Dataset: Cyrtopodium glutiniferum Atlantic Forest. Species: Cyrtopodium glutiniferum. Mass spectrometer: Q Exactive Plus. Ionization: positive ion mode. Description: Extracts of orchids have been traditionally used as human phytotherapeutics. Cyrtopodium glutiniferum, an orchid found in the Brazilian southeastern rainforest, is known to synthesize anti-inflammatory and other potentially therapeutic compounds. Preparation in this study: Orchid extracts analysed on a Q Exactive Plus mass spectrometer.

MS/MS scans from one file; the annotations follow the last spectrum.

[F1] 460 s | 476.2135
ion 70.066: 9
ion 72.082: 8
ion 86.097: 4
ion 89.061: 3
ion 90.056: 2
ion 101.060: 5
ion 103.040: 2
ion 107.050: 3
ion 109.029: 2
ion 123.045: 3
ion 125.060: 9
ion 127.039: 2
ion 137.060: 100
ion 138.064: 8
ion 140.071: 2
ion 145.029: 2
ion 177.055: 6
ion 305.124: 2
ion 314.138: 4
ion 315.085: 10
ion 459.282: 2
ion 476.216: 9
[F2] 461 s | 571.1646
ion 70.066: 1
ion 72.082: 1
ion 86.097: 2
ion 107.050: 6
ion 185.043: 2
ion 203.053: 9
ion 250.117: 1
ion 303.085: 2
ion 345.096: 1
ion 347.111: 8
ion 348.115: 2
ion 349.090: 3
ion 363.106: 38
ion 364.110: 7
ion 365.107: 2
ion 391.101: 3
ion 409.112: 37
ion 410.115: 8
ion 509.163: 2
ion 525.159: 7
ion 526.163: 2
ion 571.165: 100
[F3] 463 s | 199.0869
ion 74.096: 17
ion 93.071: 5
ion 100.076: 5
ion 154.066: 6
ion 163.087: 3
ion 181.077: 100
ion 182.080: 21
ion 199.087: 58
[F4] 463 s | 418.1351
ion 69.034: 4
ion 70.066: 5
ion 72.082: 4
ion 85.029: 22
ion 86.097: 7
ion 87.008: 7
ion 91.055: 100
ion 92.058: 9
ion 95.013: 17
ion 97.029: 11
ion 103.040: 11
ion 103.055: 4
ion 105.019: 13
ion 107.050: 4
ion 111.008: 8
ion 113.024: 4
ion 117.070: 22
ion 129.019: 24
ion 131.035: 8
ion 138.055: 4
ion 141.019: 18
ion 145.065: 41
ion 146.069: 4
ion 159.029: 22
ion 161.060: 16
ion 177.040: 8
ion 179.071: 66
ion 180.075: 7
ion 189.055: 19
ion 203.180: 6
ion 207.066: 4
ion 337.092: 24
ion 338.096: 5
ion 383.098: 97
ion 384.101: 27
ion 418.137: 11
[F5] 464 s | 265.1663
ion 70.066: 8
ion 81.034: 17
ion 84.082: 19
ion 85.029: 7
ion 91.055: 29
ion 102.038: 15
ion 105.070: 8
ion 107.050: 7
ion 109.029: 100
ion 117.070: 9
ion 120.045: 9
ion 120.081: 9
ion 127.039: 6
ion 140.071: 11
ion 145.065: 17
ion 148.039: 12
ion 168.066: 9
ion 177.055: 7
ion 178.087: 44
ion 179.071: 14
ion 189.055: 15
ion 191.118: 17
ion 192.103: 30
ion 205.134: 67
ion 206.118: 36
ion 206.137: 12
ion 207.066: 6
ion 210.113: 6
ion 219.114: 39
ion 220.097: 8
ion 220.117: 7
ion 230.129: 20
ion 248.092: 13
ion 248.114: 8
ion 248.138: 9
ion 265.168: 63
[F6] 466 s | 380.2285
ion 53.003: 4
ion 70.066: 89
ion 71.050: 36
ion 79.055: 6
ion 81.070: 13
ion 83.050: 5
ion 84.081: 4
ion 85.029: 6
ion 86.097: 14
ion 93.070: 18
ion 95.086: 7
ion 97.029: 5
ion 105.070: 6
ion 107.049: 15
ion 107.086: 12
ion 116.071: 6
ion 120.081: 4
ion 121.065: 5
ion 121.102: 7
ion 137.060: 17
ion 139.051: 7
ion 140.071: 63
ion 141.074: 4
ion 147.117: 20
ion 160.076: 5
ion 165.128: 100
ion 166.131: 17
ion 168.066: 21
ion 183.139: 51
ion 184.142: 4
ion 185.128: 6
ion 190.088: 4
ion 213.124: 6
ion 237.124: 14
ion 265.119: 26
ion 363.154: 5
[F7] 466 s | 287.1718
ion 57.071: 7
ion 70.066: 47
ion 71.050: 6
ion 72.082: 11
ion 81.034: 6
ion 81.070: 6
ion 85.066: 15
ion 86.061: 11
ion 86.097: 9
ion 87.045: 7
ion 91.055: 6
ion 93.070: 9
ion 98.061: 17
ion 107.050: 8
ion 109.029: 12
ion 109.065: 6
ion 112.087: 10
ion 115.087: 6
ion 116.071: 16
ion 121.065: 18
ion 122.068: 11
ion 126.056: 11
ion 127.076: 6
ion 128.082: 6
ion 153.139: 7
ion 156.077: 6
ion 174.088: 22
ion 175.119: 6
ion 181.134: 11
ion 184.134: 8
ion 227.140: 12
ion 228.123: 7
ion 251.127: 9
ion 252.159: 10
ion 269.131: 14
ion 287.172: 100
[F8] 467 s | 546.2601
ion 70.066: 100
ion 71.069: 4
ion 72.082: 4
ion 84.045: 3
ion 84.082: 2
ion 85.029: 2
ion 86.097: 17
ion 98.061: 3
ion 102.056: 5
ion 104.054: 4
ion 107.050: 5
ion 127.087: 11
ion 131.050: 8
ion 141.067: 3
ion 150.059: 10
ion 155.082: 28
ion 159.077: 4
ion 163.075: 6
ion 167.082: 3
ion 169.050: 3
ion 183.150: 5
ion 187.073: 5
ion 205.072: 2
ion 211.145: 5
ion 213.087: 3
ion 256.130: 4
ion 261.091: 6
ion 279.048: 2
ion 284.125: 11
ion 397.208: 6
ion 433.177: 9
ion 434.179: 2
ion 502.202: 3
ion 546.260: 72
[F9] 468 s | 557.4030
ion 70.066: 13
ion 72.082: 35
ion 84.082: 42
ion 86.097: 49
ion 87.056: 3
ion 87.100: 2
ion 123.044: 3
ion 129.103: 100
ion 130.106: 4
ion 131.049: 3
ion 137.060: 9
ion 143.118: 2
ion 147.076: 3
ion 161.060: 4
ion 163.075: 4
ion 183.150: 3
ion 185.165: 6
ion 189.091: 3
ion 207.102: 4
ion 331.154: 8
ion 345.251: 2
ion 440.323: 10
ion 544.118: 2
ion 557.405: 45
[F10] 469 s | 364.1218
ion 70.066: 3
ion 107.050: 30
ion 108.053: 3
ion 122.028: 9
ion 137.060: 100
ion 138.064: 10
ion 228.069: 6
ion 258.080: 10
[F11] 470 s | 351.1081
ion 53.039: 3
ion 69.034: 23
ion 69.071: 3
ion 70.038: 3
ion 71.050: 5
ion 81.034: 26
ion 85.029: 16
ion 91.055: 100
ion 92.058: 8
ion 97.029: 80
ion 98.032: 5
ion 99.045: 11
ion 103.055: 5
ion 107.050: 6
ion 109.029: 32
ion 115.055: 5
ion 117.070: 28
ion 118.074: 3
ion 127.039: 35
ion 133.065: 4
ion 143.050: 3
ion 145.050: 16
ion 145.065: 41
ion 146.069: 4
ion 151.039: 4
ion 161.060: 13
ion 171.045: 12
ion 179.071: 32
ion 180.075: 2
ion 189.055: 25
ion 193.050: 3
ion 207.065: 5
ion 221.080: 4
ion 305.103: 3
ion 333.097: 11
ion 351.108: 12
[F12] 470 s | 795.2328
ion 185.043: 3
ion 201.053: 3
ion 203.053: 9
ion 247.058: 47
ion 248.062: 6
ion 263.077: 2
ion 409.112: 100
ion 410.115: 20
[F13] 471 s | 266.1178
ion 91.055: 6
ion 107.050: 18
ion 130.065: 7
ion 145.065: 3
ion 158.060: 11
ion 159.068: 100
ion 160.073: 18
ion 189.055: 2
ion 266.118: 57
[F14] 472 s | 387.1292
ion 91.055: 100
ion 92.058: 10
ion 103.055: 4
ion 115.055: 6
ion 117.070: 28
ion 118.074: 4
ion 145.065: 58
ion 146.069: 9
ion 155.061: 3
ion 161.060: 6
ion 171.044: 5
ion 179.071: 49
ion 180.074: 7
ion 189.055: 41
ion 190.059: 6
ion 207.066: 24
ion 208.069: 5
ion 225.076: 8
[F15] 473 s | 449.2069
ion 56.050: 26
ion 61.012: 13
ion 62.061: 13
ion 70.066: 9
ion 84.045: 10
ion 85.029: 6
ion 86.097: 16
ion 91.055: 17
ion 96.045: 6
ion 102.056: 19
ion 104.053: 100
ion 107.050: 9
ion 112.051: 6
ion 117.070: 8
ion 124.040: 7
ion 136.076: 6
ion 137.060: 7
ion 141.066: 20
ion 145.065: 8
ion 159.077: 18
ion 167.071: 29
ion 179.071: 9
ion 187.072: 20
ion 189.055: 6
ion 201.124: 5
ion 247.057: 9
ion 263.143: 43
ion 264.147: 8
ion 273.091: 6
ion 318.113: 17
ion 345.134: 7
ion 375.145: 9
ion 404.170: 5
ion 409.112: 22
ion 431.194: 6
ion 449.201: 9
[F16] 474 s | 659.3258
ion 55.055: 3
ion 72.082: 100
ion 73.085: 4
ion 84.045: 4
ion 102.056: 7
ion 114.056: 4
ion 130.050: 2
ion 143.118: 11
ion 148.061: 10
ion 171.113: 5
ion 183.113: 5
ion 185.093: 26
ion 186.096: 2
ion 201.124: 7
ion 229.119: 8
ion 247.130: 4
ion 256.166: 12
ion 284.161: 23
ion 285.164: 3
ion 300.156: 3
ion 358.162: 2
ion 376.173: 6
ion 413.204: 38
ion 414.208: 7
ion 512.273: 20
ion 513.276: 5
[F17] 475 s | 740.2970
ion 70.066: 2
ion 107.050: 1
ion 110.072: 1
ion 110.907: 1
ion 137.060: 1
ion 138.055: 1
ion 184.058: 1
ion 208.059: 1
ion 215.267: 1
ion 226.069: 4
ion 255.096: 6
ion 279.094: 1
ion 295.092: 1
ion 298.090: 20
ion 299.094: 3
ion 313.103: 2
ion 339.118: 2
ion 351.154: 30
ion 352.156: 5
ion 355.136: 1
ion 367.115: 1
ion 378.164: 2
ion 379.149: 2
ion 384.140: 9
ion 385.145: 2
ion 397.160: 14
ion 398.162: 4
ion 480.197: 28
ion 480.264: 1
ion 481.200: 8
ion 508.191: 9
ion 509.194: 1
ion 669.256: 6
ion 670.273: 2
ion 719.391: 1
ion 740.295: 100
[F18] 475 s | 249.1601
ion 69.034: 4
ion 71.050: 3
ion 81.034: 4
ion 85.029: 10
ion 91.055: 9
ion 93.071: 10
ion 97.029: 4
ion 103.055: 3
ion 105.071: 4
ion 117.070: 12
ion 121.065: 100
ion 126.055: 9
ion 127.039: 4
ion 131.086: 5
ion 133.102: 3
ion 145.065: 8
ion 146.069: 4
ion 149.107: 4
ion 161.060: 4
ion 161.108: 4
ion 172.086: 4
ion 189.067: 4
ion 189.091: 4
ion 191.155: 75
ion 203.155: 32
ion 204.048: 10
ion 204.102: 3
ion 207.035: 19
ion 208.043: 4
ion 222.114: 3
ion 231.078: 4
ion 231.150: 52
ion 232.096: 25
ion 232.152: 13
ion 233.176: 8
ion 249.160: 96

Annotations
F1 (476.2135): Ion formula C21H34NO11+; adduct and structure open.
Fragment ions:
- 101.060: C5H9O2+
- 125.060: C7H9O2+
- 137.060: C8H9O2+
- 177.055: C10H9O3+
- 476.216: precursor
F2 (571.1646): Ion C23H32NaO15+, likely [M+Na]+ of C23H32O15; structure open.
Fragment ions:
- 107.050: C7H7O+
- 185.043: C6H10NaO5+
- 203.053: C6H12NaO6+
- 303.085: C14H16NaO6+
- 347.111: C16H20NaO7+
- 349.090: C15H18NaO8+
- 363.106: C16H20NaO8+
- 365.107: C12H22NaO11+
- 391.101: C17H20NaO9+
- 409.112: C17H22NaO10+
- 525.159: C22H30NaO13+
- 571.165: precursor
F3 (199.0869): Ion C12H11N2O+, likely [M+H]+ of C12H10N2O; structure open.
Fragment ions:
- 154.066: C11H8N+
- 181.077: C12H9N2+
- 199.087: precursor
Candidates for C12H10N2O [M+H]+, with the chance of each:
- 0.18 OCc1nccc2c1[nH]c1ccccc12
- 0.09 9H-pyrido[3,4-b]indol-3-ylmethanol, OCc1cc2c(cn1)[nH]c1ccccc12
- 0.73 not listed
F4 (418.1351): Ion C17H24NO11+, likely [M+NH4]+ of C17H20O11; structure open.
Fragment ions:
- 69.034: C4H5O+
- 85.029: C4H5O2+
- 87.008: C3H3O3+
- 91.055: C7H7+
- 95.013: C5H3O2+
- 97.029: C5H5O2+
- 103.040: C4H7O3+
- 105.019: C3H5O4+
- 111.008: C5H3O3+
- 117.070: C9H9+
- 129.019: C5H5O4+
- 131.035: C5H7O4+
- 141.019: C6H5O4+
- 145.065: C10H9O+
- 159.029: C6H7O5+
- 161.060: C10H9O2+
- 177.040: C6H9O6+
- 179.071: C10H11O3+
- 189.055: C11H9O3+
- 207.066: C11H11O4+
- 383.098: C17H19O10+
- 418.137: precursor
F5 (265.1663): Ion C13H21N4O2+; neutral C13H20N4O2, RDBE 6; structure open.
Fragment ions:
- 70.066: C4H8N+
- 81.034: C5H5O+
- 84.082: C5H10N+
- 85.029: C4H5O2+
- 91.055: C7H7+
- 105.070: C8H9+
- 107.050: C7H7O+
- 109.029: C6H5O2+
- 117.070: C9H9+
- 120.045: C7H6NO+
- 120.081: C8H10N+
- 140.071: C7H10NO2+
- 145.065: C10H9O+
- 148.039: C8H6NO2+
- 178.087: C10H12NO2+
- 179.071: C8H9N3O2+•
- 191.118: C11H15N2O+
- 192.103: C11H14NO2+
- 205.134: C12H17N2O+
- 206.118: C12H16NO2+
- 219.114: C12H15N2O2+
- 265.168: precursor
F6 (380.2285): Ion formula C17H34NO8+; adduct and structure open.
Fragment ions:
- 71.050: C4H7O+
- 79.055: C6H7+
- 81.070: C6H9+
- 83.050: C5H7O+
- 85.029: C4H5O2+
- 93.070: C7H9+
- 95.086: C7H11+
- 97.029: C5H5O2+
- 105.070: C8H9+
- 107.049: C7H7O+
- 107.086: C8H11+
- 121.065: C8H9O+
- 121.102: C9H13+
- 137.060: C8H9O2+
- 147.117: C11H15+
- 160.076: C10H10NO+
- 165.128: C11H17O+
- 168.066: C8H10NO3+
- 183.139: C11H19O2+
F7 (287.1718): Ion C12H23N4O4+, likely [M+H]+ of C12H22N4O4; structure open.
Fragment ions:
- 57.071: C4H9+
- 70.066: C4H8N+
- 71.050: C4H7O+
- 72.082: C4H10N+
- 81.034: C5H5O+
- 81.070: C6H9+
- 85.066: C5H9O+
- 86.061: C4H8NO+
- 86.097: C5H12N+
- 87.045: C4H7O2+
- 91.055: C7H7+
- 93.070: C7H9+
- 98.061: C5H8NO+
- 107.050: C7H7O+
- 109.029: C6H5O2+
- 109.065: C7H9O+
- 112.087: C5H10N3+
- 115.087: C5H11N2O+
- 116.071: C5H10NO2+
- 121.065: C8H9O+
- 126.056: C6H8NO2+
- 127.076: C7H11O2+
- 128.082: C5H10N3O+
- 153.139: C9H17N2+
- 156.077: C6H10N3O2+
- 174.088: C6H12N3O3+
- 175.119: C6H15N4O2+
- 181.134: C10H17N2O+
- 184.134: C10H18NO2+
- 227.140: C11H19N2O3+
- 228.123: C9H16N4O3+•
- 251.127: C12H17N3O3+•
- 252.159: C12H20N4O2+•
- 287.172: precursor
F8 (546.2601): Ion C23H40N5O8S+, likely [M+H]+ of C23H39N5O8S; structure open. Likely class: Polypeptides.
Fragment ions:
- 70.066: C4H8N+
- 86.097: C5H12N+
- 102.056: C4H8NO2+
- 107.050: C7H7O+
- 127.087: C6H11N2O+
- 131.050: C9H7O+
- 150.059: C5H12NO2S+
- 155.082: C7H11N2O2+
- 163.075: C10H11O2+
- 183.150: C10H19N2O+
- 187.073: C7H11N2O4+
- 211.145: C11H19N2O2+
- 256.130: C11H18N3O4+
- 284.125: C18H20OS+•
- 433.177: C17H29N4O7S+
- 546.260: precursor
F9 (557.4030): Ion C27H53N6O6+, likely [M+H]+ of C27H52N6O6; structure open.
Fragment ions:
- 70.066: C4H8N+
- 72.082: C4H10N+
- 84.082: C5H10N+
- 86.097: C5H12N+
- 129.103: C6H13N2O+
- 137.060: C8H9O2+
- 163.075: C10H11O2+
- 185.165: C10H21N2O+
- 557.405: precursor
F10 (364.1218): Ion formula C18H22NO5S+; adduct and structure open.
Fragment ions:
- 107.050: C7H7O+
- 122.028: C3H8NO2S+
- 137.060: C8H9O2+
- 228.069: C10H14NO3S+
- 258.080: C11H16NO4S+
F11 (351.1081): Ion formula C17H19O8+; adduct and structure open.
Fragment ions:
- 69.034: C4H5O+
- 71.050: C4H7O+
- 81.034: C5H5O+
- 85.029: C4H5O2+
- 91.055: C7H7+
- 97.029: C5H5O2+
- 99.045: C5H7O2+
- 103.055: C8H7+
- 107.050: C7H7O+
- 109.029: C6H5O2+
- 115.055: C9H7+
- 117.070: C9H9+
- 127.039: C6H7O3+
- 145.050: C6H9O4+
- 145.065: C10H9O+
- 161.060: C10H9O2+
- 171.045: C11H7O2+
- 179.071: C10H11O3+
- 189.055: C11H9O3+
- 351.108: precursor
F12 (795.2328): Ion formula C34H44NaO20+; adduct and structure open.
Fragment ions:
- 203.053: C6H12NaO6+
- 247.058: C11H12NaO5+
- 409.112: C17H22NaO10+
F13 (266.1178): Ion C17H16NO2+, likely [M+H]+ of C17H15NO2; structure open.
Fragment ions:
- 91.055: C7H7+
- 107.050: C7H7O+
- 130.065: C9H8N+
- 158.060: C10H8NO+
- 159.068: C10H9NO+•
- 266.118: precursor
F14 (387.1292): Ion C17H23O10+, likely [M+H]+ of C17H22O10; structure open.
Fragment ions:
- 91.055: C7H7+
- 103.055: C8H7+
- 115.055: C9H7+
- 117.070: C9H9+
- 145.065: C10H9O+
- 161.060: C10H9O2+
- 171.044: C11H7O2+
- 179.071: C10H11O3+
- 189.055: C11H9O3+
- 207.066: C11H11O4+
- 225.076: C11H13O5+
F15 (449.2069): Ion C18H33N4O7S+, likely [M+H]+ of C18H32N4O7S; structure open.
Fragment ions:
- 56.050: C3H6N+
- 61.012: C2H5S+
- 62.061: C2H8NO+
- 70.066: C4H8N+
- 84.045: C4H6NO+
- 85.029: C4H5O2+
- 86.097: C5H12N+
- 91.055: C7H7+
- 96.045: C5H6NO+
- 102.056: C4H8NO2+
- 104.053: C4H10NS+
- 107.050: C7H7O+
- 112.051: C4H6N3O+
- 117.070: C9H9+
- 124.040: C6H6NO2+
- 136.076: C8H10NO+
- 137.060: C8H9O2+
- 141.066: C6H9N2O2+
- 145.065: C10H9O+
- 159.077: C6H11N2O3+
- 167.071: C9H11O3+
- 179.071: C10H11O3+
- 187.072: C7H11N2O4+
- 201.124: C9H17N2O3+
- 247.057: C8H11N2O7+
- 263.143: C11H23N2O3S+
- 318.113: C12H20N3O5S+
F16 (659.3258): Ion C28H47N6O12+, likely [M+H]+ of C28H46N6O12; structure open. Likely class: Carboxylic acids and derivatives.
Fragment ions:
- 72.082: C4H10N+
- 102.056: C4H8NO2+
- 114.056: C5H8NO2+
- 143.118: C7H15N2O+
- 148.061: C5H10NO4+
- 171.113: C8H15N2O2+
- 183.113: C9H15N2O2+
- 185.093: C8H13N2O3+
- 201.124: C9H17N2O3+
- 229.119: C10H17N2O4+
- 256.166: C12H22N3O3+
- 284.161: C13H22N3O4+
- 376.173: C15H26N3O8+
Candidates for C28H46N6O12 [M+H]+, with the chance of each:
- 0.12 CC(=O)NC(C)C(=O)NC(C)C(=O)NC(C(=O)NC(CCC(=O)O)C(=O)NC(C(=O)NC(CCC(=O)O)C(=O)O)C(C)C)C(C)C (in silico)
- 0.88 not listed
F17 (740.2970): Not annotated.
F18 (249.1601): Ion formula C14H21N2O2+; adduct and structure open.
Fragment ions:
- 85.029: C4H5O2+
- 91.055: C7H7+
- 93.071: C7H9+
- 105.071: C8H9+
- 117.070: C9H9+
- 121.065: C8H9O+
- 126.055: C6H8NO2+
- 131.086: C10H11+
- 145.065: C10H9O+
- 161.108: C10H13N2+
- 191.155: C12H19N2+
- 203.155: C13H19N2+
- 231.150: C14H19N2O+
- 249.160: precursor
